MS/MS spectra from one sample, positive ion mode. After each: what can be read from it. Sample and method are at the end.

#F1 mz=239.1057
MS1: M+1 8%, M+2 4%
56.0497   2 / 70.0652   8 <C4H8N+> / 84.0809   2 <C5H10N+> / 88.0758   6 <C4H10NO+> / 97.0762   4 <C5H9N2+> / 99.0918   4 <C5H11N2+> / 112.0995   2 / 131.1179   15 <C6H15N2O+ from *N1CCN(CCO)CC1> / 152.0377   3 <C4H10NO3S+ (C4H9NO lost)> / 239.1057   100 <C8H19N2O4S+ precursor>
Interpretation: [M+H]+ of 4-(2-Hydroxyethyl)-1-piperazineethanesulfonic acid (C8H18N2O4S); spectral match. O=S(=O)(O)CCN1CCN(CCO)CC1 Isomers are not excluded. Observed at 10.2 min. Energy setting: 53.

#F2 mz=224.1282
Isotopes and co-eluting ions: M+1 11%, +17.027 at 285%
58.0653   16 <C3H8N+> / 62.9292   20 / 79.0543   15 <C6H7+> / 91.0544   41 <C7H7+> / 93.0700   31 <C7H9+> / 95.0493   22 <C6H7O+> / 121.0649   16 <C8H9O+> / 149.0234   16 / 165.0546   33 <C9H9O3+ (C3H9N lost)> / 224.1281   100 <C12H18NO3+ precursor>
Interpretation: Ion formula C12H18NO3+; adduct and structure open. Observed at 9.1 min. Energy setting: 53.

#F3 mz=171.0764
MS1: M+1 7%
84.0445   100 <C4H6NO+ (C3H5NO2 lost)> / 85.0478   5 / 125.1074   26 / 130.0499   94 <C5H8NO3+ (C2H3N lost)> / 131.0535   6
Interpretation: Ion formula C7H11N2O3+; adduct and structure open. Observed at 10.0 min. Energy setting: 53.

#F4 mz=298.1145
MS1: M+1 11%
110.0350   4 <C4H4N3O+> / 152.0567   100 <C5H6N5O+> / 153.0411   10 <C5H5N4O2+>
Interpretation: Ion formula C11H16N5O5+; adduct and structure open. Observed at 9.0 min. Energy setting: 53.

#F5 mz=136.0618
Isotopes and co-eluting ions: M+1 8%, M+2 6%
64.9274   1 / 67.0292   2 <C3H3N2+ (C2H3N3 lost)> / 91.0544   6 / 92.0245   4 <C4H2N3+ (CH4N2 lost)> / 94.0402   2 <C4H4N3+ (CH2N2 lost)> / 95.0606   1 / 109.0510   1 <C4H5N4+ (HCN lost)> / 119.0353   13 <C5H3N4+ (NH3 lost)> / 120.0389   1 / 136.0619   100 <C5H6N5+ precursor>
Interpretation: Ion formula C5H6N5+; adduct and structure open. Class: Imidazopyrimidines. Observed at 9.0 min. Energy setting: 53.

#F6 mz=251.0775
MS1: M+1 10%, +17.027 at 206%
110.0351   8 <C4H4N3O+> / 119.0354   5 <C5H3N4+> / 137.0459   100 <C5H5N4O+> / 138.0501   5
Interpretation: Likely formula C10H10N4O4 ([M+H]+, ion C10H11N4O4+). Observed at 8.5 min. Energy setting: 53.
Ranked candidates for C10H10N4O4 [M+H]+: O=c1[nH]cnc2c1ncn2C1OC(CO)=CC1O (7%); O=c1[nH]cnc2c1ncn2C1C=C(O)C(CO)O1 (in silico) (4%); none of these (89%)

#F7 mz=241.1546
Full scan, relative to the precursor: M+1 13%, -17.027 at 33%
58.0653   20 <C3H8N+> / 62.9291   1 / 70.0652   4 <C4H8N+> / 84.0809   6 <C5H10N+> / 128.1069   2 <C7H14NO+> / 144.9823   1 / 171.1126   1 <C8H15N2O2+ (C4H6O lost)> / 196.0966   2 <C10H14NO3+ (C2H7N lost)> / 241.1544   100 <C12H21N2O3+ precursor>
Interpretation: Ion formula C12H21N2O3+; adduct and structure open. Class: Carboxylic acids and derivatives. Observed at 9.2 min. Energy setting: 53.
Ranked candidates: N,N-dimethyl-prolyl-proline, C[N+]1(C)CCCC1C(=O)N1CCCC1C(=O)O as [M]+ (30%); CN(C)CCC=CC(=O)N1CCCC1C(=O)O as [M+H]+ (in silico) (3%); none of these (67%)

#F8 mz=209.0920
74.0237   20 <C2H4NO2+> / 91.0543   33 <C7H7+> / 94.0653   100 <C6H8N+ from *c1ccccc1N> / 118.0653   22 <C8H8N+ (C2H5NO3 lost)> / 120.0445   31 <C7H6NO+ from *C(=O)c1ccccc1N> / 136.0757   42 <C8H10NO+ from *CC(=O)c1ccccc1N> / 146.0600   63 <C9H8NO+ (CH5NO2 lost)> / 150.0549   23 <C8H8NO2+ (C2H5NO lost)> / 174.0549   29 <C10H8NO2+ (H2O + NH3 lost)> / 192.0655   66 <C10H10NO3+ (NH3 lost)>
Interpretation: C10H12N2O3, seen as [M+H]+. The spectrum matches Kynurenine, Nc1ccccc1C(=O)CC(N)C(=O)O (MSI level 2). Observed at 10.4 min. Energy setting: 53.

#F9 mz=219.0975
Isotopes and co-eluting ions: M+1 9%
62.9293   7 / 64.9274   44 / 84.0445   100 <C4H6NO+> / 85.0285   22 <C4H5O2+> / 90.0551   20 <C3H8NO2+> / 130.0500   98 <C5H8NO3+ (C3H7NO2 lost)> / 184.0605   32 <C8H10NO4+ (H2O + NH3 lost)> / 195.9976   41 / 202.0714   7 <C8H12NO5+ (NH3 lost)> / 219.0970   6 <C8H15N2O5+ precursor>
Interpretation: Likely formula C8H14N2O5 ([M+H]+, ion C8H15N2O5+). Class: Carboxylic acids and derivatives. Observed at 9.5 min. Energy setting: 53.
Ranked candidates for C8H14N2O5 [M+H]+: N-lactoylglutamine, CC(O)C(=O)NC(CCC(N)=O)C(=O)O (49%); none of these (51%)

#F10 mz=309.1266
58.9952   16 <C2H3S+> / 59.0606   12 <C2H7N2+> / 91.0543   58 <C7H7+> / 100.0395   19 <C4H6NO2+> / 128.0529   74 <C6H10NS+> / 136.0758   15 <C8H10NO+> / 174.0583   94 <C7H12NO2S+> / 177.1022   14 <C10H13N2O+> / 263.1209   15 <C14H19N2OS+ (CH2O2 lost)> / 309.1266   100 <C15H21N2O3S+ precursor>
Interpretation: Ion formula C15H21N2O3S+; adduct and structure open. Observed at 8.7 min. Energy setting: 53.

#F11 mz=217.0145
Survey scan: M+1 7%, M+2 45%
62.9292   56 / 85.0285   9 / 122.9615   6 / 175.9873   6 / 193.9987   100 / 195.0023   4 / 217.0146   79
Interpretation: Unassigned. Observed at 9.3 min. Energy setting: 53.

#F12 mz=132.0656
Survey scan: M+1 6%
62.9292   62 / 64.9274   4 / 72.0445   5 <C3H6NO+ (C2H4O2 lost)> / 86.0602   8 <C4H8NO+ (CH2O2 lost)> / 89.9401   5 / 90.0551   100 <C3H8NO2+ (C2H2O lost)> / 114.0552   7 <C5H8NO2+ (H2O lost)> / 121.9662   25
Interpretation: Likely formula C5H9NO3 ([M+H]+, ion C5H10NO3+). Class: Carboxylic acids and derivatives. Observed at 9.1 min. Energy setting: 53.
Ranked candidates for C5H9NO3 [M+H]+: N-acetylalanine, CC(=O)NC(C)C(=O)O (42%); N-Acetyl-beta-alanine, CC(=O)NCCC(=O)O (4%); none of these (54%)

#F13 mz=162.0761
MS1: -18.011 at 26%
56.0497   22 <C3H6N+> / 63.9287   7 / 74.0601   98 <C3H8NO+ (C3H4O3 lost)> / 80.9314   24 / 98.0602   7 <C5H8NO+ (CH2O2 + H2O lost)> / 102.0551   51 <C4H8NO2+ (C2H4O2 lost)> / 120.0656   100 <C4H10NO3+ (C2H2O lost)> / 120.0802   31 / 121.9580   50 / 144.0656   13 <C6H10NO3+ (H2O lost)>
Interpretation: Likely formula C6H11NO4 ([M+H]+, ion C6H12NO4+). Observed at 9.6 min. Energy setting: 53.
Ranked candidates for C6H11NO4 [M+H]+: N-acetyl-threonine, CC(=O)NC(C(=O)O)C(C)O (33%); none of these (67%)

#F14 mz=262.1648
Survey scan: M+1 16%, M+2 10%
59.0494   7 <C3H7O+> / 60.0810   9 <C3H10N+> / 85.0285   100 <C4H5O2+> / 86.0966   6 <C5H12N+> / 103.0391   6 <C4H7O3+> / 145.0495   8 <C6H9O4+> / 157.1337   12 / 203.0916   6 <C9H15O5+ (C3H9N lost)> / 228.0324   8 / 262.1647   84 <C12H24NO5+ precursor>
Interpretation: [M+H]+ of CAR 5:0;O, C12H23NO5 (rule-based lipid annotation). Observed at 9.7 min. Energy setting: 53.

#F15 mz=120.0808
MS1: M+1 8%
77.0386   1 <C6H5+ (C2H5N lost)> / 91.0543   9 <C7H7+ (CH3N lost)> / 93.0700   7 <C7H9+ (HCN lost)> / 95.0493   8 / 103.0544   36 <C8H7+ (NH3 lost)> / 104.0577   3 / 105.0449   2 / 118.0652   2 / 120.0808   100 <C8H10N+ precursor>
Interpretation: Ion formula C8H10N+; adduct and structure open. Possibly formed in the source. Observed at 9.6 min. Energy setting: 53.

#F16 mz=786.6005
62.9292   6 / 64.9274   8 / 71.0730   11 / 86.0965   22 <C5H12N+> / 91.0543   15 <C7H7+> / 98.9843   16 <H4O4P+> / 124.9999   12 <C2H6O4P+> / 184.0733   100 <C5H15NO4P+> / 411.0012   10 / 452.0277   9
Interpretation: Ion formula C44H85NO8P+; adduct and structure open. Observed at 9.7 min. Energy setting: 53.

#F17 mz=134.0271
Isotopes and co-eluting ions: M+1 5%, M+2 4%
58.9952   19 <C2H3S+ (C2H5NO2 lost)> / 88.0217   100 <C3H6NS+ (CH2O2 lost)> / 90.0175   6 / 134.0271   20 <C4H8NO2S+ precursor>
Interpretation: Putatively Thiazolidine-4-carboxylic acid (C4H7NO2S, [M+H]+): O=C(O)C1CSCN1. Observed at 8.5 min. Energy setting: 53.

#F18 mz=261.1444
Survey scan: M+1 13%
84.0445   21 <C4H6NO+> / 85.0478   11 / 86.0965   95 <C5H12N+> / 87.0998   6 / 130.0500   30 <C5H8NO3+> / 131.0535   23 / 132.1019   100 <C6H14NO2+> / 133.1056   6
Interpretation: Ion formula C11H21N2O5+; adduct and structure open. Class: Carboxylic acids and derivatives. Observed at 10.4 min. Energy setting: 53.

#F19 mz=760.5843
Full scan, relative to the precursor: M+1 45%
60.0810   5 <C3H10N+> / 71.0730   9 / 86.0965   21 <C5H12N+> / 98.9843   16 <H4O4P+> / 124.9999   11 <C2H6O4P+> / 184.0734   100 <C5H15NO4P+> / 185.0771   5 / 760.5833   5 <C42H83NO8P+ precursor>
Interpretation: Fragments are those of a phosphatidylcholine. Mass fits PC 34:1, C42H82NO8P, as [M+H]+. Observed at 8.6 min. Energy setting: 53.

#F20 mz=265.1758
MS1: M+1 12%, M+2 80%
90.0551   44 <C3H8NO2+> / 116.0343   6 <C4H6NO3+> / 184.0969   10 <C9H14NO3+ (C2H11NO2 lost)> / 202.1075   16 <C9H16NO4+ (C2H9NO lost)> / 220.1179   100 <C9H18NO5+ (C2H7N lost)> / 221.1214   10
Interpretation: Ion formula C11H25N2O5+; adduct and structure open. Class: Carboxylic acids and derivatives. Observed at 8.6 min. Energy setting: 53.

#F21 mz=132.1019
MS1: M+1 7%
86.0965   100 <C5H12N+ (CH2O2 lost)> / 87.0998   6
Interpretation: Ion formula C6H14NO2+; adduct and structure open. Class: Carboxylic acids and derivatives. Possibly formed in the source. Observed at 10.4 min. Energy setting: 53.

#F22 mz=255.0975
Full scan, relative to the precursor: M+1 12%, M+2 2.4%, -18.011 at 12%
91.0542   4 <C7H7+> / 126.0551   22 <C6H8NO2+> / 130.0500   8 <C5H8NO3+> / 164.0706   10 <C9H10NO2+ (C2H5NO3 lost)> / 192.0656   31 <C10H10NO3+ (CH5NO2 lost)> / 220.0603   19 <C11H10NO4+ (H2O + NH3 lost)> / 238.0707   100 <C11H12NO5+ (NH3 lost)> / 239.0743   12 / 255.0973   59 <C11H15N2O5+ precursor>
Interpretation: Ion formula C11H15N2O5+; adduct and structure open. Class: Carboxylic acids and derivatives. Observed at 8.9 min. Energy setting: 53.

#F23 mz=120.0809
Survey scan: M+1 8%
62.9292   6 / 74.0601   4 / 79.9557   4 / 91.0544   9 <C7H7+ (CH3N lost)> / 93.0700   7 <C7H9+ (HCN lost)> / 95.0493   8 / 103.0544   34 <C8H7+ (NH3 lost)> / 104.0576   3 / 105.0449   2 / 120.0809   100 <C8H10N+ precursor>
Interpretation: Ion formula C8H10N+; adduct and structure open. Possibly formed in the source. Observed at 9.2 min. Energy setting: 53.

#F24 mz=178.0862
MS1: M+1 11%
65.0387   2 <C5H5+> / 79.0543   2 <C6H7+ (C4H5NO2 lost)> / 91.0543   5 <C7H7+ (C3H5NO2 lost)> / 104.0496   2 <C7H6N+ (C3H6O2 lost)> / 117.0574   5 <C8H7N+•> / 132.0809   8 <C9H10N+ (CH2O2 lost)> / 134.0965   2 <C9H12N+ (CO2 lost)> / 150.0914   3 <C9H12NO+ (CO lost)> / 160.0757   2 <C10H10NO+ (H2O lost)> / 178.0863   100 <C10H12NO2+ precursor>
Interpretation: Likely formula C10H11NO2 ([M+H]+, ion C10H12NO2+). Observed at 9.4 min. Energy setting: 53.

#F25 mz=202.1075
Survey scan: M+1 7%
70.0289   13 <C3H4NO+> / 72.0445   16 <C3H6NO+> / 73.0285   11 <C3H5O2+> / 98.0238   16 <C4H4NO2+> / 116.0344   33 <C4H6NO3+ from *C(=O)NCCC(=O)O> / 124.0758   24 <C7H10NO+ (C2H6O3 lost)> / 142.0864   23 <C7H12NO2+ (C2H4O2 lost)> / 160.0970   12 <C7H14NO3+ (C2H2O lost)> / 184.0970   39 <C9H14NO3+ (H2O lost)> / 202.1075   100 <C9H16NO4+ precursor>
Interpretation: [M+H-H2O]+ of pantothenic acid (C9H17NO5); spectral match. CC(C)(CO)C(O)C(=O)NCCC(=O)O. Class: Organic oxygen compounds > Organooxygen compounds. Observed at 8.5 min. Energy setting: 53.

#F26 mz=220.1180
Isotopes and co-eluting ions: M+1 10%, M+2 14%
70.0289   9 <C3H4NO+> / 72.0445   8 <C3H6NO+> / 85.0649   8 <C5H9O+> / 90.0551   100 <C3H8NO2+> / 98.0239   9 <C4H4NO2+> / 116.0343   14 <C4H6NO3+ from *C(=O)NCCC(=O)O> / 124.0757   10 <C7H10NO+ (C2H8O4 lost)> / 184.0969   18 <C9H14NO3+ (2 H2O lost)> / 202.1075   31 <C9H16NO4+ (H2O lost)> / 220.1180   53 <C9H18NO5+ precursor>
Interpretation: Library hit: pantothenic acid; C9H17NO5; [M+H]+; CC(C)(CO)C(O)C(=O)NCCC(=O)O. Possibly an in-source product of F20. Observed at 8.6 min. Energy setting: 53.

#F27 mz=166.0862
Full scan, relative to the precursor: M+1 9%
91.0543   4 <C7H7+ (C2H5NO2 lost)> / 103.0544   23 <C8H7+ (CH5NO2 lost)> / 120.0809   100 <C8H10N+ (CH2O2 lost)> / 121.0843   9
Interpretation: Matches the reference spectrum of Phenylalanine. Formula C9H11NO2, ion [M+H]+, structure NC(Cc1ccccc1)C(=O)O. Observed at 9.7 min. Energy setting: 53.

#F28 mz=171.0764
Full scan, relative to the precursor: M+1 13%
84.0445   100 <C4H6NO+ (C3H5NO2 lost)> / 85.0477   5 / 125.1074   5 / 130.0499   95 <C5H8NO3+ (C2H3N lost)> / 131.0534   6
Interpretation: Ion formula C7H11N2O3+; adduct and structure open. Observed at 10.4 min. Energy setting: 53.

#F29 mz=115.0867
70.0652   100 <C4H8N+ (CH3NO lost)> / 71.0685   5 / 97.0762   6 <C5H9N2+ (H2O lost)> / 115.0867   22 <C5H11N2O+ precursor>
Interpretation: Ion formula C5H11N2O+; adduct and structure open. Class: Carboxylic acids and derivatives. Observed at 10.4 min. Energy setting: 53.
Ranked candidates: 3-aminopiperidin-2-one, NC1CCCNC1=O as [M+H]+ (18%); Ornithine, NCCCC(N)C(=O)O as [M+H-H2O]+ (18%); prolinamide, NC(=O)C1CCCN1 as [M+H]+ (7%); none of these (57%)

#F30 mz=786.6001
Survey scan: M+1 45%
60.0810   4 <C3H10N+> / 71.0730   11 / 86.0965   21 <C5H12N+> / 98.9843   15 <H4O4P+> / 124.9999   10 <C2H6O4P+> / 184.0734   100 <C5H15NO4P+> / 185.0769   5 / 786.6002   4 <C44H85NO8P+ precursor>
Interpretation: Level 3: PC 36:2 | C44H84NO8P | [M+H]+. Only the total of carbons and double bonds is known. Observed at 8.7 min. Energy setting: 53.

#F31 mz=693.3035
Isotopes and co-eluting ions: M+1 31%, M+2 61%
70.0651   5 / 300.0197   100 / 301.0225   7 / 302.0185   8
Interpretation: Unassigned. Observed at 10.1 min. Energy setting: 53.

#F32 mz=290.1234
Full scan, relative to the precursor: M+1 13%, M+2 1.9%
69.0336   5 <C4H5O+> / 98.0602   4 <C5H8NO+> / 110.0601   3 <C6H8NO+> / 226.1073   4 <C11H16NO4+ (CH2O2 + H2O lost)> / 244.1175   76 <C11H18NO5+ (CH2O2 lost)> / 245.1210   9 / 272.1125   3 <C12H18NO6+ (H2O lost)> / 290.1231   100 <C12H20NO7+ precursor>
Interpretation: Formula only (level 4): C12H19NO7, [M+H]+. Observed at 9.0 min. Energy setting: 53.

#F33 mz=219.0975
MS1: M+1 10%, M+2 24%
56.0497   5 <C3H6N+> / 84.0445   98 <C4H6NO+> / 90.0550   12 <C3H8NO2+> / 130.0499   100 <C5H8NO3+ (C3H7NO2 lost)> / 131.0532   6 / 147.0764   5 <C5H11N2O3+ (C3H4O2 lost)> / 173.0921   5 <C7H13N2O3+ (CH2O2 lost)> / 184.0604   28 <C8H10NO4+ (H2O + NH3 lost)> / 202.0710   7 <C8H12NO5+ (NH3 lost)> / 219.0974   7 <C8H15N2O5+ precursor>
Interpretation: Likely formula C8H14N2O5 ([M+H]+, ion C8H15N2O5+). Class: Carboxylic acids and derivatives. Observed at 10.2 min. Energy setting: 53.
Ranked candidates for C8H14N2O5 [M+H]+: N-lactoylglutamine, CC(O)C(=O)NC(CCC(N)=O)C(=O)O (49%); none of these (51%)

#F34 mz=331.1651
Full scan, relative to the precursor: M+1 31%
91.0543   5 <C7H7+> / 95.0493   4 <C6H7O+> / 103.0544   26 <C8H7+> / 120.0808   100 <C8H10N+> / 121.0842   7 / 166.0862   72 <C9H12NO2+> / 167.0897   7
Interpretation: Ion formula C18H23N2O4+; adduct and structure open. Class: Carboxylic acids and derivatives. Observed at 9.8 min. Energy setting: 53.

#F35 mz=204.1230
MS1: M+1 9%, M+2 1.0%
60.0810   14 <C3H10N+ protonated trimethylamine> / 85.0285   100 <C4H5O2+ acylcarnitine marker> / 86.0318   4 / 145.0496   11 <C6H9O4+ from *CC(CC(=O)O)OC(C)=O> / 204.1231   40 <C9H18NO4+ precursor>
Interpretation: Putatively Acetylcarnitine (C9H18NO4, [M]+): CC(=O)OC(CC(=O)O)C[N+](C)(C)C Regioisomers cannot be ruled out by MS2. Observed at 10.2 min. Energy setting: 53.

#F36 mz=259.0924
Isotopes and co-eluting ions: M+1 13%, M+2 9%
84.0445   52 <C4H6NO+> / 130.0500   100 <C5H8NO3+> / 131.0536   6
Interpretation: Ion formula C10H15N2O6+; adduct and structure open. Class: Carboxylic acids and derivatives. Observed at 10.4 min. Energy setting: 53.

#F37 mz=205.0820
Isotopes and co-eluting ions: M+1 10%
76.0394   5 <C2H6NO2+> / 82.0289   13 <C4H4NO+> / 84.0445   100 <C4H6NO+> / 98.0602   9 <C5H8NO+> / 101.0711   7 <C4H9N2O+> / 114.0551   16 <C5H8NO2+ (C2H5NO3 lost)> / 142.0500   19 <C6H8NO3+ (CH5NO2 lost)> / 159.0764   7 <C6H11N2O3+ (CH2O2 lost)> / 160.0605   6 <C6H10NO4+ (CH3NO lost)> / 188.0554   29 <C7H10NO5+ (NH3 lost)>
Interpretation: Likely formula C7H12N2O5 ([M+H]+, ion C7H13N2O5+). Observed at 8.8 min. Energy setting: 53.

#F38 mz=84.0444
53.0025   2 <C3HO+ (CH5N lost)> / 56.0497   33 <C3H6N+ (CO lost)> / 57.0531   2 / 84.0445   100 <C4H6NO+ precursor>
Interpretation: Ion formula C4H6NO+; adduct and structure open. Observed at 10.1 min. Energy setting: 53.

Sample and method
Instrument: Thermo Q Exactive Orbitrap
Study design: Ovarian cancer cell lines OVCAR-5 and CaOV3 and their carboplatin-resistant derivatives were compared by untargeted metabolomics to find features of chemoresistance. Media-only controls, extraction blanks and pooled QCs were also run.
Method: MS/MS positive mode
Run type: pooled QC
Run details: material: Cultured cells; chromatography: HILIC; SeQuant ZIC-pHILIC (150 x 4.2 mm, 5 um)
Project: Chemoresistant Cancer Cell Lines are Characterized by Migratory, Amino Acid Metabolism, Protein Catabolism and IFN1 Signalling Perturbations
